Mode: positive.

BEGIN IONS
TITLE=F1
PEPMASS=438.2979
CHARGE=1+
84.0810 99 C5H10N+
155.0104 61 C3H8O5P+
266.2843 999 C18H36N+
267.2876 114
284.2948 462 C18H38NO+
285.2973 52
364.2623 53 C18H39NO4P+ (loss of C3H6O2)
420.2874 136 C21H43NO5P+ (loss of H2O)
438.2980 152 C21H45NO6P+ (precursor)
END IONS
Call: C21H44NO6P, seen as [M+H]+: LPE O-16:1. The chain is known only by its carbons and double bonds. It comes off at 379 s.

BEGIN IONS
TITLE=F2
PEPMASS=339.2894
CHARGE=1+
55.0547 219 C4H7+
57.0340 283 C3H5O+
57.0704 249 C4H9+
67.0546 274 C5H7+
69.0702 580 C5H9+
71.0859 163 C5H11+
81.0701 400 C6H9+
83.0857 414 C6H11+
93.0698 168 C7H9+
95.0856 444 C7H11+
97.1013 350 C7H13+
107.0856 121 C8H11+
109.1013 188 C8H13+
111.1169 111 C8H15+
121.1012 210 C9H13+
135.1169 192 C10H15+
149.1322 105 C11H17+
339.2895 999 C21H39O3+ (precursor)
END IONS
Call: C21H39O3+; most likely C21H40O4 as [M+H-H2O]+. No structure assigned. Class: Glycerolipids. Estimated probability 0.98. It comes off at 375 s.

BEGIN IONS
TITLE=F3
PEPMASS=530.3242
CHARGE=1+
55.0548 55 C4H7+
57.0340 56 C3H5O+
67.0546 241 C5H7+
69.0702 97 C5H9+
79.0544 121 C6H7+
81.0701 300 C6H9+
91.0543 135 C7H7+
93.0700 175 C7H9+
95.0856 184 C7H11+
105.0700 98 C8H9+
107.0858 100 C8H11+
109.1014 56 C8H13+
119.0858 81 C9H11+
121.1012 91 C9H13+
133.1012 78 C10H13+
195.0031 89
389.3054 999 C25H41O3+
390.3092 107
END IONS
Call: [M+H]+ of LPE 22:4, C27H48NO7P (rule-based lipid annotation). It comes off at 382 s.

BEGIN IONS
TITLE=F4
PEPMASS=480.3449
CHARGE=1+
60.0813 80 C3H10N+
62.0606 88 C2H8NO+
86.0966 546 C5H12N+
88.0394 108 C3H6NO2+
104.1071 999 C5H14NO+
125.0000 318 C2H6O4P+
155.0108 69 C3H8O5P+
181.0260 229 C5H10O5P+
184.0735 376 C5H15NO4P+
240.0999 152 C8H19NO5P+
339.2897 245 C21H39O3+
340.2939 42
480.3456 700 C24H51NO6P+ (precursor)
END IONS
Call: C24H51NO6P+; most likely C24H50NO6P as [M+H]+. No structure assigned. Class: Glycerophospholipids. Estimated probability 0.94. It comes off at 385 s.

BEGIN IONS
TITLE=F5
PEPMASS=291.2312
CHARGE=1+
67.0546 357 C5H7+
79.0545 337 C6H7+
81.0702 425 C6H9+
91.0543 221 C7H7+
93.0699 999 C7H9+
95.0856 566 C7H11+
107.0857 529 C8H11+
109.1011 230 C8H13+
119.0857 271 C9H11+
121.1013 500 C9H13+
133.1010 248 C10H13+
135.1168 286 C10H15+
147.1168 283 C11H15+
149.1329 250 C11H17+
161.1326 276 C12H17+
163.1483 379 C12H19+
221.1532 260 C14H21O2+ (loss of C5H10)
291.2325 960 C19H31O2+ (precursor)
END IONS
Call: Composition C19H31O2+; not identified further. Class: Fatty Acyls. Estimated probability 1.00. It comes off at 381 s.

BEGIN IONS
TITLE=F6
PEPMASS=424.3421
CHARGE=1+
60.0813 153 C3H10N+
69.0703 76 C5H9+
83.0857 57 C6H11+
85.0286 999 C4H5O2+
144.1023 42 C7H14NO2+
424.3424 436 C25H46NO4+ (precursor)
END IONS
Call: Composition C25H46NO4+; not identified further. Class: Fatty Acyls. Estimated probability 1.00. It comes off at 388 s.

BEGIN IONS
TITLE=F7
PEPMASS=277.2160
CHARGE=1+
67.0546 189 C5H7+
69.0704 112 C5H9+
71.0859 179 C5H11+
79.0545 329 C6H7+
81.0701 393 C6H9+
83.0858 103 C6H11+
93.0700 672 C7H9+
95.0857 241 C7H11+
99.0805 108 C6H11O+
105.0701 129 C8H9+
107.0856 487 C8H11+
119.0855 109 C9H11+
121.1013 521 C9H13+
133.1012 111 C10H13+
135.1169 632 C10H15+
149.1326 254 C11H17+
179.1432 130 C12H19O+ (loss of C6H10O)
277.2162 999 C18H29O2+ (precursor)
END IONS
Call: Composition C18H29O2+; not identified further. Estimated probability 1.00. It comes off at 388 s.

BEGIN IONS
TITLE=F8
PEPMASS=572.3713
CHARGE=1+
60.0813 69 C3H10N+
86.0966 234 C5H12N+
104.1071 918 C5H14NO+
125.0000 72 C2H6O4P+
184.0735 999 C5H15NO4P+
572.3731 47 C30H55NO7P+ (precursor)
END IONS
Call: Fragments are those of a lysophosphatidylcholine. Mass fits LPC 22:4, C30H54NO7P, as [M+H]+. Double-bond position and branching are not determined. It comes off at 389 s.

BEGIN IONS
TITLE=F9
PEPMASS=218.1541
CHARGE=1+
55.0679 23
57.0704 89 C4H9+
150.0347 20
159.1171 44 C12H15+ (loss of C2H5NO)
163.1124 28 C11H15O+ (loss of C3H5N)
200.2015 22
203.1286 29
218.1542 999 C14H20NO+ (precursor)
END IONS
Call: Composition C14H20NO+; not identified further. Estimated probability 0.99. It comes off at 392 s.

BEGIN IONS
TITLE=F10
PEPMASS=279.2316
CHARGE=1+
67.0546 732 C5H7+
69.0703 74 C5H9+
81.0701 999 C6H9+
83.0857 61 C6H11+
93.0700 92 C7H9+
95.0856 887 C7H11+
107.0856 85 C8H11+
109.1013 361 C8H13+
121.1013 87 C9H13+
123.1169 233 C9H15+
131.0858 59 C10H11+
135.1169 82 C10H15+
137.1326 153 C10H17+
149.1326 63 C11H17+
151.1483 64 C11H19+
159.1170 62
173.1327 98
279.2317 297 C18H31O2+ (precursor)
END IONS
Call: Composition C18H31O2+; not identified further. Class: Fatty Acyls. Estimated probability 1.00. It comes off at 379 s.

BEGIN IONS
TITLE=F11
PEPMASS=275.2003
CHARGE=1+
95.0856 41 C7H11+
111.0805 215 C7H11O+
123.0806 70 C8H11O+
135.0805 130 C9H11O+
171.1169 54 C13H15+
181.1224 151 C11H17O2+ (loss of C7H10)
191.1431 999 C13H19O+ (loss of C5H8O)
192.1463 73
275.2005 291 C18H27O2+ (precursor)
END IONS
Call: Composition C18H27O2+; not identified further. Estimated probability 1.00. It comes off at 393 s.

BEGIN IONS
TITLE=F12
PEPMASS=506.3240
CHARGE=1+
55.0547 52 C4H7+
57.0704 57 C4H9+
62.0605 327 C2H8NO+
67.0545 105 C5H7+
71.0860 53 C5H11+
81.0702 245 C6H9+
83.0855 50 C6H11+
88.0395 999 C3H6NO2+
95.0855 231 C7H11+
98.9845 108 H4O4P+
109.1011 126 C8H13+
155.0106 289 C3H8O5P+
176.9927 161
195.0033 422
313.2732 224 C19H37O3+
334.3117 123 C22H40NO+
365.3056 739 C23H41O3+
366.3077 97
END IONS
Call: Lipid: LPE 20:2 (C25H48NO7P, [M+H]+). It comes off at 391 s.

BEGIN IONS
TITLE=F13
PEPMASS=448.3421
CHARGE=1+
57.0340 50 C3H5O+
57.0703 73 C4H9+
60.0813 216 C3H10N+
67.0546 101 C5H7+
69.0703 75 C5H9+
79.0545 71 C6H7+
81.0703 165 C6H9+
85.0286 999 C4H5O2+
93.0700 127 C7H9+
95.0857 199 C7H11+
98.9843 73
109.1013 69 C8H13+
121.1009 83 C9H13+
136.9998 107
144.1022 67 C7H14NO2+
155.0106 145
313.2739 103
448.3426 681 C27H46NO4+ (precursor)
END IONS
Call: [M+H]+ of CAR 20:4, C27H45NO4; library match, given at the level the spectrum supports. Belongs to acylcarnitine. It comes off at 388 s.

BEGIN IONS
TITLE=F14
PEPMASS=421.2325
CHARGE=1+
146.9818 458 C2H5NaO4P+
203.0440 72 C6H13NaO4P+
221.0549 105 C6H15NaO5P+
321.1443 284 C12H27NaO6P+
421.2327 999 C18H39NaO7P+ (precursor)
END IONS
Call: C18H39NaO7P+; most likely C18H39O7P as [M+Na]+. No structure assigned. Class: Organic phosphoric acids and derivatives. Estimated probability 1.00. It comes off at 394 s.
Candidates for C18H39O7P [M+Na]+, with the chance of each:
- Tri(butoxyethyl)phosphate, CCCCOCCOP(=O)(OCCOCCCC)OCCOCCCC: 17%
- something else: 83%

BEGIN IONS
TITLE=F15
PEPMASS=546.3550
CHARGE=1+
60.0812 59 C3H10N+
86.0965 228 C5H12N+
104.1070 876 C5H14NO+
124.9998 78 C2H6O4P+
184.0734 999 C5H15NO4P+
546.3557 61 C28H53NO7P+ (precursor)
END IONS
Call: Lipid: LPC 20:3 (C28H52NO7P, [M+H]+). The chain is known only by its carbons and double bonds. It comes off at 374 s.

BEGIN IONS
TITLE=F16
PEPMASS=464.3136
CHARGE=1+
67.0546 61 C5H7+
69.0702 55 C5H9+
81.0701 90 C6H9+
83.0857 49 C6H11+
84.0810 96 C5H10N+
95.0856 93 C7H11+
98.9841 58 H4O4P+
109.1013 48 C8H13+
155.0105 59 C3H8O5P+
292.2997 999 C20H38N+
293.3028 112
310.3101 640 C20H40NO+
311.3132 65
390.2766 64 C20H41NO4P+ (loss of C3H6O2)
446.3033 256 C23H45NO5P+ (loss of H2O)
464.3134 275 C23H47NO6P+ (precursor)
END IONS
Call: C23H47NO6P+; most likely C23H46NO6P as [M+H]+. No structure assigned. Class: Glycerophospholipids. Estimated probability 0.98. It comes off at 390 s.
Candidates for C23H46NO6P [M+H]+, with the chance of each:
- CCCCCC=CCC=CCCCCCCCCNCCOP(=O)(O)OCC(O)CO (in silico): 13%
- something else: 87%

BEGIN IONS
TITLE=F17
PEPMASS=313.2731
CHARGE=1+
55.0547 34 C4H7+
57.0340 108 C3H5O+
57.0704 436 C4H9+
67.0546 66 C5H7+
69.0702 77 C5H9+
71.0859 364 C5H11+
81.0701 121 C6H9+
83.0857 107 C6H11+
85.1013 210 C6H13+
89.0597 25
95.0856 200 C7H11+
97.1013 61 C7H13+
103.0754 23 C5H11O2+
109.1013 104 C8H13+
123.1168 43 C9H15+
239.2370 22 C16H31O+ (loss of C3H6O2)
257.2480 32 C16H33O2+ (loss of C3H4O)
313.2734 999 C19H37O3+ (precursor)
END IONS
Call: Composition C19H37O3+; not identified further. Estimated probability 1.00. It comes off at 394 s.

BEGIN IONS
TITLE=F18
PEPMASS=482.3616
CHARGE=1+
60.0812 44 C3H10N+
86.0966 179 C5H12N+
104.1070 999 C5H14NO+
105.1105 66
124.9997 120 C2H6O4P+
184.0734 176 C5H15NO4P+
340.2935 69
482.3574 126 C24H53NO6P+ (precursor)
END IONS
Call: LPC O-16:0, C24H52NO6P, [M+H]+ (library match). Branching and the place of the chain on the backbone are not determined. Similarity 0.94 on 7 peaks. It comes off at 383 s.

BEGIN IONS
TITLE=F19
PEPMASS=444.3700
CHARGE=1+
60.0813 120 C3H10N+
85.0286 999 C4H5O2+
145.0497 90 C6H9O4+
444.3687 487 C25H50NO5+ (precursor)
END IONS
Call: Fragments are those of a acylcarnitine. Mass fits CAR 18:0;O, C25H49NO5, as [M+H]+. The places of the oxygens and of any double bond are not determined. It comes off at 397 s.

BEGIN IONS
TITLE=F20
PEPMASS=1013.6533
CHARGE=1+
86.0966 152 C5H12N+
104.1070 999 C5H14NO+
146.9818 103 C2H5NaO4P+
313.2731 48 C19H37O3+
459.2483 251
518.3216 220 C24H50NNaO7P+
END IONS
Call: Composition C48H100N2NaO14P2+; not identified further. Estimated probability 0.99. It comes off at 374 s.

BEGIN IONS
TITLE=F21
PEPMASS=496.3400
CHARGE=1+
86.0965 180 C5H12N+
104.1070 702 C5H14NO+
124.9997 51 C2H6O4P+
184.0734 999 C5H15NO4P+
496.3399 115 C24H51NO7P+ (precursor)
END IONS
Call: Lipid: LPC 16:0 (C24H50NO7P, [M+H]+). The spectrum gives chain length, not branching or attachment site. It comes off at 395 s.

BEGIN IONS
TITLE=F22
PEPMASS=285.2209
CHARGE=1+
95.0857 54 C7H11+
129.0700 413 C10H9+
131.0856 253 C10H11+
141.0699 70 C11H9+
145.1012 112 C11H13+
157.1020 126 C12H13+
159.0805 68 C11H11O+
169.1016 62 C13H13+
172.9520 59
183.1170 127 C14H15+
185.1324 59 C14H17+
190.0743 54
201.1280 110 C14H17O+ (loss of C6H12)
228.9790 57
241.1964 100
267.2107 243 C20H27+ (loss of H2O)
285.2211 999 C20H29O+ (precursor)
END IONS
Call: Composition C20H29O+; not identified further. Estimated probability 0.99. It comes off at 380 s.

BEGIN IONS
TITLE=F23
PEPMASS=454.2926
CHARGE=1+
57.0705 93 C4H9+
62.0605 243 C2H8NO+
71.0858 91 C5H11+
83.0858 47 C6H11+
85.1013 59 C6H13+
95.0856 49 C7H11+
109.1011 42 C8H13+
155.0105 65 C3H8O5P+
282.2795 104 C18H36NO+
313.2735 999 C19H37O3+
314.2755 101
END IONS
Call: LPE 16:0, C21H44NO7P, [M+H]+; lysophosphatidylethanolamine by its class-specific fragments. It comes off at 374 s.

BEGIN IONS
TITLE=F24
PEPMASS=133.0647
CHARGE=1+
53.0391 28 C4H5+ (loss of C5H4O)
72.9373 31
74.9380 59
79.0545 218 C6H7+ (loss of C3H2O)
89.0021 396
91.0543 91 C7H7+ (loss of C2H2O)
92.8998 27
98.0074 151
103.0543 57 C8H7+ (loss of CH2O)
105.0700 612 C8H9+ (loss of CO)
115.9643 79
117.9596 49
118.9673 58
123.0805 162
133.0649 999 C9H9O+ (precursor)
END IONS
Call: Composition C9H9O+; not identified further. Class: Benzene and substituted derivatives. Estimated probability 1.00. It comes off at 380 s.

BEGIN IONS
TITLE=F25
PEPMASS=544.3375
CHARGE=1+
86.0965 136 C5H12N+
104.1071 999 C5H14NO+
146.9818 157 C2H5NaO4P+
184.0742 47
485.2639 301 C23H43NaO7P+ (loss of C3H9N)
486.2664 48
544.3369 43 C26H52NNaO7P+ (precursor)
END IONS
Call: C26H52NNaO7P+; most likely C26H52NO7P as [M+Na]+. No structure assigned. Class: Glycerophospholipids. Estimated probability 0.99. It comes off at 388 s.

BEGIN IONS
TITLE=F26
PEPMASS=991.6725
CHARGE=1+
60.0812 44 C3H10N+
86.0965 168 C5H12N+
104.1070 985 C5H14NO+
125.0000 46 C2H6O4P+
184.0734 999 C5H15NO4P+
478.3302 65
496.3401 330 C24H51NO7P+
END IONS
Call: Composition C48H101N2O14P2+; not identified further. Class: Glycerophospholipids. Estimated probability 0.98. It comes off at 374 s.

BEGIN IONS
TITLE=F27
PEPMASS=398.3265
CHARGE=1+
60.0812 134 C3H10N+
85.0286 999 C4H5O2+
398.3266 465 C23H44NO4+ (precursor)
END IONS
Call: CAR 16:1, C23H43NO4, [M+H]+; acylcarnitine by its class-specific fragments. It comes off at 375 s.

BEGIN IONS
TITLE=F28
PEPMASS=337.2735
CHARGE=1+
55.0548 266 C4H7+
57.0340 172 C3H5O+
67.0547 556 C5H7+
69.0703 363 C5H9+
79.0544 160 C6H7+
81.0701 754 C6H9+
83.0858 213 C6H11+
93.0699 285 C7H9+
95.0856 787 C7H11+
97.1014 117 C7H13+
105.0699 116 C8H9+
107.0858 172 C8H11+
109.1012 286 C8H13+
121.1012 164 C9H13+
123.1169 148 C9H15+
133.1013 110 C10H13+
147.1172 103 C11H15+
337.2737 999 C21H37O3+ (precursor)
END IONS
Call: Composition C21H37O3+; not identified further. Estimated probability 1.00. It comes off at 386 s.

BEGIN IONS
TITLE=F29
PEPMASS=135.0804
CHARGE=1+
67.0547 145 C5H7+ (loss of C4H4O)
76.9331 215
79.0547 511 C6H7+ (loss of C3H4O)
91.0544 248 C7H7+ (loss of C2H4O)
93.0701 550 C7H9+ (loss of C2H2O)
94.8998 628
107.0494 135 C7H7O+ (loss of C2H4)
107.0856 999 C8H11+ (loss of CO)
109.0762 294
117.9598 213
135.0806 933 C9H11O+ (precursor)
END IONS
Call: Composition C9H11O+; not identified further. Estimated probability 0.99. It comes off at 396 s.
Candidates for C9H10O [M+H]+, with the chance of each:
- 2,4-dimethyltetracyclo[3.2.0.02,7.04,6]heptan-3-one, CC12C(=O)C3(C)C4C1C2C43: 9%
- Cinnamic alcohol, OCC=Cc1ccccc1: 6%
- 2-cyclopenta-1,3-dien-1-ylcyclopropane-1-carbaldehyde, O=CC1CC1C1=CC=CC1: 5%
- 7-ethylidenecyclohepta-2,5-dien-1-one, CC=C1C=CCC=CC1=O: 5%
- 4,5,6,7-tetrahydroinden-2-one, O=C1C=C2CCCCC2=C1: 4%
- something else: 71%

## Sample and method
Organism: Mus musculus
Instrument: Q Exactive
Preparation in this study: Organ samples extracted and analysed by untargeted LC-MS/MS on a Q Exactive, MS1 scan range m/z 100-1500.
Sex: female
Study: ABX 3D Mouse Plates 22-28
